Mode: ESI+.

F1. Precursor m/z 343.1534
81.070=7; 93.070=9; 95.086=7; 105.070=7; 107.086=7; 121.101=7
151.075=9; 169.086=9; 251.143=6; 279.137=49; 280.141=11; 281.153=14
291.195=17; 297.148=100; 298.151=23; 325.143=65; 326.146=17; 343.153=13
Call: Ion formula C20H23O5+; adduct and structure open. (p = 1.00). Eluted at 252 s.
Annotated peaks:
  81.070 = C6H9+
  93.070 = C7H9+
  95.086 = C7H11+
  105.070 = C8H9+
  107.086 = C8H11+
  121.101 = C9H13+
  151.075 = C9H11O2+ (loss of C11H12O3)
  169.086 = C9H13O3+ (loss of C11H10O2)
  251.143 = C18H19O+ (loss of C2H4O4)
  279.137 = C19H19O2+ (loss of CH2O2 + H2O)
  281.153 = C19H21O2+ (loss of CH2O3)
  297.148 = C19H21O3+ (loss of CH2O2)
  325.143 = C20H21O4+ (loss of H2O)
  343.153 = precursor

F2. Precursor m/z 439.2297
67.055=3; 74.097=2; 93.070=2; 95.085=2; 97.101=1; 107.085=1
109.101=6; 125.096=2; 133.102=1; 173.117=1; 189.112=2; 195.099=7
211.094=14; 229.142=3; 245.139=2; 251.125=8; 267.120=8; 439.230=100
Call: Likely formula C21H36O8 ([M+Na]+, ion C21H36NaO8+). (p = 0.96). Eluted at 253 s.
Annotated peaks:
  67.055 = C5H7+
  93.070 = C7H9+
  95.085 = C7H11+
  97.101 = C7H13+
  107.085 = C8H11+
  109.101 = C8H13+
  125.096 = C8H13O+
  133.102 = C10H13+
  173.117 = C9H17O3+
  189.112 = C9H17O4+
  195.099 = C9H16NaO3+
  211.094 = C9H16NaO4+
  229.142 = C12H21O4+
  245.139 = C12H21O5+ (loss of C9H15NaO3)
  251.125 = C12H20NaO4+ (loss of C9H16O4)
  267.120 = C12H20NaO5+ (loss of C9H16O3)
  439.230 = precursor

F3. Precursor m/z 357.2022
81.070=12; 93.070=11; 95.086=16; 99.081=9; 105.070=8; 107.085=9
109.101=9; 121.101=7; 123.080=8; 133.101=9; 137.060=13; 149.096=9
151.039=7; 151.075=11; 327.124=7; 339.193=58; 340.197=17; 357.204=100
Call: Likely formula C20H30O4 ([M+Na]+, ion C20H30NaO4+). (p = 0.95). Eluted at 253 s.
Annotated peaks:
  81.070 = C6H9+
  93.070 = C7H9+
  95.086 = C7H11+
  99.081 = C6H11O+
  105.070 = C8H9+
  107.085 = C8H11+
  109.101 = C8H13+
  121.101 = C9H13+
  123.080 = C8H11O+
  133.101 = C10H13+
  149.096 = C10H13O+
  151.039 = C8H7O3+
  151.075 = C9H11O2+
  339.193 = C20H28NaO3+ (loss of H2O)
  357.204 = precursor

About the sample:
Organism or sample type: Mus musculus
Acquired on: Q Exactive
Preparation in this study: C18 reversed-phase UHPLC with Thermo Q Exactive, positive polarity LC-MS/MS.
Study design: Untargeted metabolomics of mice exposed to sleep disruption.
Treatment: sleep disruption (group not specified)
Method: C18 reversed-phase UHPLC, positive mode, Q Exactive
Strain: C57BL/6N
Study: ONR MouseStudy
